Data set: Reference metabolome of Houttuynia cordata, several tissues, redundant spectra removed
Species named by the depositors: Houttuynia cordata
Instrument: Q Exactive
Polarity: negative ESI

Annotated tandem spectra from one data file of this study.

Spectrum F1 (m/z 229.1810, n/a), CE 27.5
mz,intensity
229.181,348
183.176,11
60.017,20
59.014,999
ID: Ion C13H25O3-, likely [M-H]- of C13H26O3; structure open. (p = 0.94).
Chance of each structure for C13H26O3 [M-H]-: 22% 3-Hydroxytridecanoic acid, CCCCCCCCCCC(O)CC(=O)O; 78% something else

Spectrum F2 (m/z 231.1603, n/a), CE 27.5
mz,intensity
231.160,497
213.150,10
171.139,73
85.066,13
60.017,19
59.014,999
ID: Ion C12H23O4-, likely [M-H]- of C12H24O4; structure open. Class: Hydroxy acids and derivatives. (p = 1.00).
Chance of each structure for C12H24O4 [M-H]-: 48% 3,9-dihydroxydodecanoic acid, CCCC(O)CCCCCC(O)CC(=O)O; 9% 3,12-dihydroxylauric acid, O=C(O)CC(O)CCCCCCCCCO; 5% 3,11-Dihydroxydodecanoic acid, CC(O)CCCCCCCC(O)CC(=O)O; 4% 3,10-dihydroxydodecanoic acid, CCC(O)CCCCCCC(O)CC(=O)O; 34% something else

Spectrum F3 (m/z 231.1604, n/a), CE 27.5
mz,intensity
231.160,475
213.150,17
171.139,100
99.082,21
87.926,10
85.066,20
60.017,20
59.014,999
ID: Ion C12H23O4-, likely [M-H]- of C12H24O4; structure open. Class: Hydroxy acids and derivatives. (p = 1.00).
Chance of each structure for C12H24O4 [M-H]-: 48% 3,9-dihydroxydodecanoic acid, CCCC(O)CCCCCC(O)CC(=O)O; 9% 3,12-dihydroxylauric acid, O=C(O)CC(O)CCCCCCCCCO; 5% 3,11-Dihydroxydodecanoic acid, CC(O)CCCCCCCC(O)CC(=O)O; 4% 3,10-dihydroxydodecanoic acid, CCC(O)CCCCCCC(O)CC(=O)O; 34% something else

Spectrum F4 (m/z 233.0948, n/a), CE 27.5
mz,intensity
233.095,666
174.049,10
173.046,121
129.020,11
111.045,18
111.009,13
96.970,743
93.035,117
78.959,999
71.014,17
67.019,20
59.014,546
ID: Ion C10H18O4P-, likely [M-H]- of C10H19O4P; structure open. (p = 0.98).
Chance of each structure for C10H19O4P [M-H]-: 17% geranyl phosphate, CC(C)=CCCC(C)=CCOP(=O)(O)O; 83% something else

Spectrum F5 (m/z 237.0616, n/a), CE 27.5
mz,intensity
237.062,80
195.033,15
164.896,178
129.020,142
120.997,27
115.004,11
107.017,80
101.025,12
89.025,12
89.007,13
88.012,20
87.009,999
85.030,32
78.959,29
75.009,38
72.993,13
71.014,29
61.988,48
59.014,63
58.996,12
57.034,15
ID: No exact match. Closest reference: Rhamnose, CC(O)C(O)C(O)C(O)C=O ([M+HCOO]- 209.0667), shifted by +27.9949 (+CO). That gives C7H12O6 ([M+HCOO]-). The link is tentative.
